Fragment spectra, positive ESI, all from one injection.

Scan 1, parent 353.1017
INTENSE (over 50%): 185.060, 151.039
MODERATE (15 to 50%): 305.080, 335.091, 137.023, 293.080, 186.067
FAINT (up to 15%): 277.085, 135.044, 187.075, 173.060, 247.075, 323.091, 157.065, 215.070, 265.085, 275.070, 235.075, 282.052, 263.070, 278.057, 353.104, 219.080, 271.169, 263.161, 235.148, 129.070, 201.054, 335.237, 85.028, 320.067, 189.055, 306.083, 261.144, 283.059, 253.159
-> The ion is C20H17O6+. (p = 1.00). Eluted at 249 s.
Fragment ions: m/z 135.044 C8H7O2+; m/z 137.023 C7H5O3+; m/z 151.039 C8H7O3+; m/z 157.065 C11H9O+ (loss of C9H8O5); m/z 173.060 C11H9O2+ (loss of C9H8O4); m/z 185.060 C12H9O2+ (loss of C8H8O4); m/z 186.067 C12H10O2+•; m/z 187.075 C12H11O2+ (loss of C8H6O4); m/z 215.070 C13H11O3+ (loss of C7H6O3); m/z 219.080 C16H11O+ (loss of C4H6O5); m/z 235.075 C16H11O2+ (loss of C4H6O4); m/z 247.075 C17H11O2+ (loss of C3H6O4); m/z 263.070 C17H11O3+ (loss of C3H6O3); m/z 265.085 C17H13O3+ (loss of C3H4O3); m/z 275.070 C18H11O3+ (loss of C2H6O3); m/z 277.085 C18H13O3+ (loss of C2H4O3); m/z 293.080 C18H13O4+ (loss of C2H4O2); m/z 305.080 C19H13O4+ (loss of CH4O2); m/z 323.091 C19H15O5+ (loss of CH2O); m/z 335.091 C20H15O5+ (loss of H2O); m/z 353.104 C20H17O6+ precursor

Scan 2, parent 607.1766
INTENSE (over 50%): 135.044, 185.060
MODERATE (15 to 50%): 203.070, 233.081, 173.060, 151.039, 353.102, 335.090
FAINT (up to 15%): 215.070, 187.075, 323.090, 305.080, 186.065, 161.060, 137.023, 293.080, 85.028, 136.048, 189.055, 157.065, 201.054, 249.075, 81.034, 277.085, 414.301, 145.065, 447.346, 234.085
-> Not annotated. Eluted at 249 s.

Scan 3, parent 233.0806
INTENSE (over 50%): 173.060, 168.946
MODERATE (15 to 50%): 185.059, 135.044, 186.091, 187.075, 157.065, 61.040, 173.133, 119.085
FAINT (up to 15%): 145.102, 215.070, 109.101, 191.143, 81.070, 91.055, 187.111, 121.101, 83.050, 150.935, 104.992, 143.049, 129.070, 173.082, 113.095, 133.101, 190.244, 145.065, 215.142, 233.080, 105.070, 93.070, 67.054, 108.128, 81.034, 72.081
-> The ion is C13H13O4+. (p = 0.99). Eluted at 250 s.
Fragment ions: m/z 67.054 C5H7+ (loss of C8H6O4); m/z 81.034 C5H5O+ (loss of C8H8O3); m/z 81.070 C6H9+ (loss of C7H4O4); m/z 83.050 C5H7O+ (loss of C8H6O3); m/z 91.055 C7H7+ (loss of C6H6O4); m/z 93.070 C7H9+ (loss of C6H4O4); m/z 105.070 C8H9+ (loss of C5H4O4); m/z 119.085 C9H11+ (loss of C4H2O4); m/z 129.070 C10H9+ (loss of C3H4O4); m/z 133.101 C10H13+ (loss of C3O4); m/z 135.044 C8H7O2+ (loss of C5H6O2); m/z 143.049 C10H7O+ (loss of C3H6O3); m/z 145.065 C10H9O+ (loss of C3H4O3); m/z 145.102 C11H13+ (loss of C2O4); m/z 157.065 C11H9O+ (loss of C2H4O3); m/z 173.060 C11H9O2+ (loss of C2H4O2); m/z 185.059 C12H9O2+ (loss of CH4O2); m/z 187.075 C12H11O2+ (loss of CH2O2); m/z 215.070 C13H11O3+ (loss of H2O); m/z 233.080 C13H13O4+ precursor
Ranked candidates for C13H12O4 [M+H]+: 5-(1,3-benzodioxol-5-yl)-3-methylpenta-2,4-dienoic acid, CC(C=Cc1ccc2c(c1)OCO2)=CC(=O)O 14%; 5-(1,3-benzodioxol-5-yl)-4-methylpenta-2,4-dienoic acid, CC(C=CC(=O)O)=Cc1ccc2c(c1)OCO2 12%; 3-(1,3-benzodioxol-5-ylmethylidene)pentane-2,4-dione, CC(=O)C(=Cc1ccc2c(c1)OCO2)C(C)=O 10%; other 64%

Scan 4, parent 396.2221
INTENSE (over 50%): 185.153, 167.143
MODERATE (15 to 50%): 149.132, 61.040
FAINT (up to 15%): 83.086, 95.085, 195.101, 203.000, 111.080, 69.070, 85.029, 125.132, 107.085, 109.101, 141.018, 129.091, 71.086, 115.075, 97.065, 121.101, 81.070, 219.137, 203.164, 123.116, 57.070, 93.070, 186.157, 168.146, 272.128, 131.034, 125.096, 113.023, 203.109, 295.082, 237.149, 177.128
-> C17H34NO9+; most likely C17H30O9 as [M+NH4]+. No structure assigned. (p = 0.97). Eluted at 255 s.
Fragment ions: m/z 57.070 C4H9+; m/z 69.070 C5H9+; m/z 71.086 C5H11+; m/z 81.070 C6H9+; m/z 83.086 C6H11+; m/z 85.029 C4H5O2+; m/z 93.070 C7H9+; m/z 95.085 C7H11+; m/z 97.065 C6H9O+; m/z 107.085 C8H11+; m/z 109.101 C8H13+; m/z 111.080 C7H11O+; m/z 115.075 C6H11O2+; m/z 121.101 C9H13+; m/z 123.116 C9H15+; m/z 125.132 C9H17+; m/z 129.091 C7H13O2+; m/z 141.018 C6H5O4+; m/z 149.132 C11H17+; m/z 167.143 C11H19O+; m/z 185.153 C11H21O2+; m/z 195.101 C11H15O3+; m/z 203.164 C11H23O3+ (loss of C6H11NO6); m/z 219.137 C14H19O2+ (loss of C3H15NO7)

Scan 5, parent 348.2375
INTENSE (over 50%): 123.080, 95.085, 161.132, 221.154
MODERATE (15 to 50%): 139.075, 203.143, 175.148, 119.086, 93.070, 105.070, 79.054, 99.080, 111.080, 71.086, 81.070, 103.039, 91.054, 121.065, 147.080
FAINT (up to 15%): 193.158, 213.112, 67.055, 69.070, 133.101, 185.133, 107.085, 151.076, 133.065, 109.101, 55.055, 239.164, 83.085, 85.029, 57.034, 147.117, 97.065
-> C17H34NO6+; most likely C17H30O6 as [M+NH4]+. No structure assigned. (p = 0.96). Eluted at 255 s.
Fragment ions: m/z 55.055 C4H7+; m/z 57.034 C3H5O+; m/z 67.055 C5H7+; m/z 69.070 C5H9+; m/z 71.086 C5H11+; m/z 79.054 C6H7+; m/z 81.070 C6H9+; m/z 83.085 C6H11+; m/z 85.029 C4H5O2+; m/z 91.054 C7H7+; m/z 93.070 C7H9+; m/z 95.085 C7H11+; m/z 97.065 C6H9O+; m/z 99.080 C6H11O+; m/z 103.039 C4H7O3+; m/z 105.070 C8H9+; m/z 107.085 C8H11+; m/z 109.101 C8H13+; m/z 111.080 C7H11O+; m/z 119.086 C9H11+; m/z 121.065 C8H9O+; m/z 123.080 C8H11O+; m/z 133.065 C9H9O+; m/z 133.101 C10H13+; m/z 139.075 C8H11O2+; m/z 147.080 C10H11O+; m/z 147.117 C11H15+; m/z 151.076 C9H11O2+ (loss of C8H23NO4); m/z 161.132 C12H17+ (loss of C5H17NO6); m/z 175.148 C13H19+ (loss of C4H15NO6); m/z 185.133 C14H17+ (loss of C3H17NO6); m/z 203.143 C14H19O+ (loss of C3H15NO5); m/z 221.154 C14H21O2+ (loss of C3H13NO4); m/z 239.164 C14H23O3+ (loss of C3H11NO3)

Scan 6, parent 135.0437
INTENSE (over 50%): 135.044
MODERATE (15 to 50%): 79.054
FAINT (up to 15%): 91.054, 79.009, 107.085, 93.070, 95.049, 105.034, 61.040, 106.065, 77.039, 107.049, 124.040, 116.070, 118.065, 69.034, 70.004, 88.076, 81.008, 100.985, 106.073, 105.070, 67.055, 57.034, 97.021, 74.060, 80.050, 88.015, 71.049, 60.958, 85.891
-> The ion is C8H7O2+. Possibly formed in the source. (p = 0.95). Eluted at 256 s.
Fragment ions: m/z 69.034 C4H5O+ (loss of C4H2O); m/z 77.039 C6H5+ (loss of C2H2O2); m/z 79.054 C6H7+ (loss of C2O2); m/z 91.054 C7H7+ (loss of CO2); m/z 105.034 C7H5O+ (loss of CH2O); m/z 107.049 C7H7O+ (loss of CO); m/z 135.044 C8H7O2+ precursor

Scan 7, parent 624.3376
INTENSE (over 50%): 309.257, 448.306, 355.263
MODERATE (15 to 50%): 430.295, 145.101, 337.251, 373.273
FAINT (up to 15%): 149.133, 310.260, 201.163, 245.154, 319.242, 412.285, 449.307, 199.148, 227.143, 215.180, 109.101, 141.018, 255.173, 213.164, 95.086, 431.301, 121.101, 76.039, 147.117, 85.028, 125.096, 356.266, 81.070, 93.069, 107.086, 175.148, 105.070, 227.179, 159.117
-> C32H50NO11+; most likely C32H49NO11 as [M+H]+. No structure assigned. (p = 0.94). Eluted at 257 s.
Fragment ions: m/z 76.039 C2H6NO2+; m/z 95.086 C7H11+; m/z 109.101 C8H13+; m/z 121.101 C9H13+; m/z 141.018 C6H5O4+; m/z 145.101 C11H13+; m/z 147.117 C11H15+; m/z 149.133 C11H17+; m/z 199.148 C15H19+; m/z 201.163 C15H21+; m/z 213.164 C16H21+; m/z 215.180 C16H23+; m/z 227.143 C16H19O+; m/z 245.154 C16H21O2+; m/z 309.257 C23H33+; m/z 319.242 C24H31+; m/z 337.251 C24H33O+; m/z 355.263 C24H35O2+; m/z 373.273 C24H37O3+; m/z 412.285 C26H38NO3+; m/z 430.295 C26H40NO4+ (loss of C6H10O7); m/z 448.306 C26H42NO5+ (loss of C6H8O6)

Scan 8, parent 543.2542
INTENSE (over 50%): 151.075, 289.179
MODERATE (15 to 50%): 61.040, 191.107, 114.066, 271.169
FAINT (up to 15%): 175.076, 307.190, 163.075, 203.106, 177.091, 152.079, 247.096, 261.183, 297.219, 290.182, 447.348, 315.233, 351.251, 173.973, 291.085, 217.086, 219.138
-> Unassigned. Eluted at 257 s.

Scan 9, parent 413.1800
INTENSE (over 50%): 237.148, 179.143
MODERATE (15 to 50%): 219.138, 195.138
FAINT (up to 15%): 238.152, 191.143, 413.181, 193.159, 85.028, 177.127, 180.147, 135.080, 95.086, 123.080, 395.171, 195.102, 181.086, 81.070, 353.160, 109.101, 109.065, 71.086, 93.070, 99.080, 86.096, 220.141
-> Tentative composition C20H29O9+. This ion alone may not settle the call. (p = 0.78). Eluted at 258 s.
Fragment ions: m/z 85.028 C4H5O2+; m/z 135.080 C9H11O+; m/z 177.127 C12H17O+; m/z 179.143 C12H19O+; m/z 191.143 C13H19O+; m/z 193.159 C13H21O+; m/z 195.138 C12H19O2+; m/z 219.138 C14H19O2+ (loss of C6H10O7); m/z 237.148 C14H21O3+ (loss of C6H8O6); m/z 413.181 C20H29O9+ precursor

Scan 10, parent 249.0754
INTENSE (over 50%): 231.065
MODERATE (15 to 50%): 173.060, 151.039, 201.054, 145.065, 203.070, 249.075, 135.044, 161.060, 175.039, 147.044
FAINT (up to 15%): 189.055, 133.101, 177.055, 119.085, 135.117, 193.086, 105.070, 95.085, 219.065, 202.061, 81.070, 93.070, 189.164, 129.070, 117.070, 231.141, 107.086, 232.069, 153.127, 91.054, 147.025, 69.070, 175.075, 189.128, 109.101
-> The ion is C13H13O5+. (p = 0.99). Eluted at 260 s.
Fragment ions: m/z 81.070 C6H9+ (loss of C7H4O5); m/z 91.054 C7H7+ (loss of C6H6O5); m/z 93.070 C7H9+ (loss of C6H4O5); m/z 105.070 C8H9+ (loss of C5H4O5); m/z 117.070 C9H9+ (loss of C4H4O5); m/z 119.085 C9H11+ (loss of C4H2O5); m/z 129.070 C10H9+ (loss of C3H4O5); m/z 133.101 C10H13+ (loss of C3O5); m/z 135.044 C8H7O2+ (loss of C5H6O3); m/z 145.065 C10H9O+ (loss of C3H4O4); m/z 147.044 C9H7O2+ (loss of C4H6O3); m/z 151.039 C8H7O3+ (loss of C5H6O2); m/z 161.060 C10H9O2+ (loss of C3H4O3); m/z 173.060 C11H9O2+ (loss of C2H4O3); m/z 175.039 C10H7O3+ (loss of C3H6O2); m/z 177.055 C10H9O3+ (loss of C3H4O2); m/z 189.055 C11H9O3+ (loss of C2H4O2); m/z 193.086 C11H13O3+ (loss of C2O2); m/z 201.054 C12H9O3+ (loss of CH4O2); m/z 203.070 C12H11O3+ (loss of CH2O2); m/z 219.065 C12H11O4+ (loss of CH2O); m/z 231.065 C13H11O4+ (loss of H2O); m/z 249.075 C13H13O5+ precursor

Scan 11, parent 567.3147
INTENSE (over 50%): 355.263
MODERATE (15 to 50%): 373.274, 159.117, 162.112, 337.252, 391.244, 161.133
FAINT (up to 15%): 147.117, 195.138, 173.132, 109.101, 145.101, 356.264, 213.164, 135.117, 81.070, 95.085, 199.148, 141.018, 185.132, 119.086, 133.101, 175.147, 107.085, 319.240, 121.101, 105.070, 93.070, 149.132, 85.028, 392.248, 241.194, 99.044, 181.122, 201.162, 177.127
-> The ion is C30H47O10+. Class: Steroids and steroid derivatives. (p = 1.00). Eluted at 261 s.
Fragment ions: m/z 81.070 C6H9+; m/z 93.070 C7H9+; m/z 95.085 C7H11+; m/z 105.070 C8H9+; m/z 107.085 C8H11+; m/z 109.101 C8H13+; m/z 119.086 C9H11+; m/z 121.101 C9H13+; m/z 133.101 C10H13+; m/z 135.117 C10H15+; m/z 141.018 C6H5O4+; m/z 145.101 C11H13+; m/z 147.117 C11H15+; m/z 149.132 C11H17+; m/z 159.117 C12H15+; m/z 161.133 C12H17+; m/z 173.132 C13H17+; m/z 175.147 C13H19+; m/z 185.132 C14H17+; m/z 195.138 C12H19O2+; m/z 199.148 C15H19+; m/z 213.164 C16H21+; m/z 337.252 C24H33O+; m/z 355.263 C24H35O2+; m/z 373.274 C24H37O3+ (loss of C6H10O7)

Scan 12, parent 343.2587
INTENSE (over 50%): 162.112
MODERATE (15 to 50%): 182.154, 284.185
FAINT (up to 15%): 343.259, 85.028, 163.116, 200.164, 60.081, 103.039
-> Tentative composition C18H35N2O4+. (p = 0.51). Eluted at 262 s.
Fragment ions: m/z 85.028 C4H5O2+; m/z 162.112 C7H16NO3+ (loss of C11H19NO); m/z 182.154 C11H20NO+ (loss of C7H15NO3); m/z 284.185 C15H26NO4+ (loss of C3H9N); m/z 343.259 C18H35N2O4+ precursor

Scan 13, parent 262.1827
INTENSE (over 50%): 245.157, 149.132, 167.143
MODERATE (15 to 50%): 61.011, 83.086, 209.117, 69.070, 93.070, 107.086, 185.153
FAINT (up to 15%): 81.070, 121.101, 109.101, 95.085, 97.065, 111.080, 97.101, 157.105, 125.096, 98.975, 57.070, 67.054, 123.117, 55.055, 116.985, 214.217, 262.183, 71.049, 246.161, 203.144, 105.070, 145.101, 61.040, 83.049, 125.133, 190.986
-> Precursor ion composition C13H28NO2S+; no structure assigned. Eluted at 267 s.
Fragment ions: m/z 57.070 C4H9+; m/z 61.011 C2H5S+; m/z 69.070 C5H9+ (loss of C8H19NO2S); m/z 81.070 C6H9+ (loss of C7H19NO2S); m/z 83.086 C6H11+ (loss of C7H17NO2S); m/z 93.070 C7H9+ (loss of C6H19NO2S); m/z 95.085 C7H11+ (loss of C6H17NO2S); m/z 97.065 C6H9O+ (loss of C7H19NOS); m/z 97.101 C7H13+ (loss of C6H15NO2S); m/z 107.086 C8H11+ (loss of C5H17NO2S); m/z 109.101 C8H13+ (loss of C5H15NO2S); m/z 111.080 C7H11O+ (loss of C6H17NOS); m/z 121.101 C9H13+ (loss of C4H15NO2S); m/z 125.096 C8H13O+ (loss of C5H15NOS); m/z 149.132 C11H17+ (loss of C2H11NO2S); m/z 157.105 C9H17S+ (loss of C4H11NO2); m/z 167.143 C11H19O+ (loss of C2H9NOS); m/z 185.153 C11H21O2+ (loss of C2H7NS); m/z 245.157 C13H25O2S+ (loss of NH3); m/z 262.183 C13H28NO2S+ precursor

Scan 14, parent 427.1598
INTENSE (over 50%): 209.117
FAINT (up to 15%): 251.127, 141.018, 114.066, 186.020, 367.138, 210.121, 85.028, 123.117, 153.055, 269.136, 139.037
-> The ion is C20H27O10+. (p = 0.98). Eluted at 268 s.
Fragment ions: m/z 85.028 C4H5O2+; m/z 123.117 C9H15+; m/z 141.018 C6H5O4+; m/z 209.117 C12H17O3+; m/z 251.127 C14H19O4+ (loss of C6H8O6); m/z 367.138 C18H23O8+ (loss of C2H4O2)

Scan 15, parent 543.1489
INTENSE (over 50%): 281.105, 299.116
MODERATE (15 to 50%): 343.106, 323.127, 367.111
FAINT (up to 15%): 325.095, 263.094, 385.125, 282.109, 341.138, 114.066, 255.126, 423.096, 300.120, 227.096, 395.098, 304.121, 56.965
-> No confident match or formula. Eluted at 269 s.

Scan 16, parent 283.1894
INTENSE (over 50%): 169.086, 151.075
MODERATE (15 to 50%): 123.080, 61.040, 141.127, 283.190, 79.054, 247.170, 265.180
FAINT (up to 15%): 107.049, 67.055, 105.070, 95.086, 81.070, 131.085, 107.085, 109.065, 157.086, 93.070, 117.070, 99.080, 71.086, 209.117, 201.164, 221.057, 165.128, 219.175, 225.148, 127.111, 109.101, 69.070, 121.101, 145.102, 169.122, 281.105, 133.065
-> C16H27O4+; most likely C16H26O4 as [M+H]+. No structure assigned. (p = 0.78). Eluted at 270 s.
Fragment ions: m/z 67.055 C5H7+; m/z 69.070 C5H9+; m/z 71.086 C5H11+; m/z 79.054 C6H7+; m/z 81.070 C6H9+; m/z 93.070 C7H9+ (loss of C9H18O4); m/z 95.086 C7H11+ (loss of C9H16O4); m/z 99.080 C6H11O+ (loss of C10H16O3); m/z 105.070 C8H9+ (loss of C8H18O4); m/z 107.049 C7H7O+ (loss of C9H20O3); m/z 107.085 C8H11+ (loss of C8H16O4); m/z 109.065 C7H9O+ (loss of C9H18O3); m/z 109.101 C8H13+ (loss of C8H14O4); m/z 117.070 C9H9+ (loss of C7H18O4); m/z 121.101 C9H13+ (loss of C7H14O4); m/z 123.080 C8H11O+ (loss of C8H16O3); m/z 127.111 C8H15O+ (loss of C8H12O3); m/z 131.085 C10H11+ (loss of C6H16O4); m/z 133.065 C9H9O+ (loss of C7H18O3); m/z 141.127 C9H17O+ (loss of C7H10O3); m/z 145.102 C11H13+ (loss of C5H14O4); m/z 151.075 C9H11O2+ (loss of C7H16O2); m/z 157.086 C8H13O3+ (loss of C8H14O); m/z 165.128 C11H17O+ (loss of C5H10O3); m/z 169.086 C9H13O3+ (loss of C7H14O); m/z 169.122 C10H17O2+ (loss of C6H10O2); m/z 201.164 C15H21+ (loss of CH6O4); m/z 209.117 C12H17O3+ (loss of C4H10O); m/z 219.175 C15H23O+ (loss of CH2O2 + H2O); m/z 225.148 C13H21O3+ (loss of C3H6O); m/z 247.170 C16H23O2+ (loss of 2 H2O); m/z 265.180 C16H25O3+ (loss of H2O); m/z 283.190 C16H27O4+ precursor

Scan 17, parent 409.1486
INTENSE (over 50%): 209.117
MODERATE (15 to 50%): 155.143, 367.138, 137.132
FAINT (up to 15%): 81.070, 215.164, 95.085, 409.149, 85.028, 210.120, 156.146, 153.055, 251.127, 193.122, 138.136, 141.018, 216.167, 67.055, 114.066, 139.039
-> The ion is C20H25O9+. This ion alone may not settle the call. (p = 0.92). Eluted at 271 s.
Fragment ions: m/z 81.070 C6H9+; m/z 85.028 C4H5O2+; m/z 95.085 C7H11+; m/z 137.132 C10H17+; m/z 153.055 C8H9O3+; m/z 155.143 C10H19O+; m/z 193.122 C12H17O2+; m/z 209.117 C12H17O3+; m/z 251.127 C14H19O4+ (loss of C6H6O5); m/z 367.138 C18H23O8+ (loss of C2H2O); m/z 409.149 C20H25O9+ precursor

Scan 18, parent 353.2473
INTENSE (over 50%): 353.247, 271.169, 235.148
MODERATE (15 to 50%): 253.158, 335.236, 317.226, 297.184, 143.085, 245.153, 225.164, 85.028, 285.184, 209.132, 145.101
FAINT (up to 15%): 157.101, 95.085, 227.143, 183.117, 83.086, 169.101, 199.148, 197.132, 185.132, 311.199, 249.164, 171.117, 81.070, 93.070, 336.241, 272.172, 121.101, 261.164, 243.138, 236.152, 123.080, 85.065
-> The ion is C24H33O2+. (p = 0.99). Eluted at 277 s.
Fragment ions: m/z 81.070 C6H9+; m/z 83.086 C6H11+; m/z 85.028 C4H5O2+; m/z 85.065 C5H9O+; m/z 93.070 C7H9+; m/z 95.085 C7H11+; m/z 121.101 C9H13+; m/z 123.080 C8H11O+; m/z 143.085 C11H11+; m/z 145.101 C11H13+; m/z 157.101 C12H13+ (loss of C12H20O2); m/z 169.101 C13H13+ (loss of C11H20O2); m/z 171.117 C13H15+ (loss of C11H18O2); m/z 183.117 C14H15+ (loss of C10H18O2); m/z 185.132 C14H17+ (loss of C10H16O2); m/z 197.132 C15H17+ (loss of C9H16O2); m/z 199.148 C15H19+ (loss of C9H14O2); m/z 209.132 C16H17+ (loss of C8H16O2); m/z 225.164 C17H21+ (loss of C7H12O2); m/z 227.143 C16H19O+ (loss of C8H14O); m/z 235.148 C18H19+ (loss of C6H14O2); m/z 243.138 C16H19O2+ (loss of C8H14); m/z 245.153 C16H21O2+ (loss of C8H12); m/z 249.164 C19H21+ (loss of C5H12O2); m/z 253.158 C18H21O+ (loss of C6H12O); m/z 271.169 C18H23O2+ (loss of C6H10); m/z 285.184 C19H25O2+ (loss of C5H8); m/z 297.184 C20H25O2+ (loss of C4H8); m/z 311.199 C21H27O2+ (loss of C3H6); m/z 317.226 C24H29+ (loss of 2 H2O); m/z 335.236 C24H31O+ (loss of H2O); m/z 353.247 C24H33O2+ precursor

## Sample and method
Organism or sample type: Homo sapiens
MS platform: Q Exactive
Study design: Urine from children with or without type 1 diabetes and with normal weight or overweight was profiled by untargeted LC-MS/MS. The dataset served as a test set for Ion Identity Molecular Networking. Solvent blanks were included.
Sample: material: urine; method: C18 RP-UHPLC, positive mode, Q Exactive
Data set: IIN - Seed Urine Data
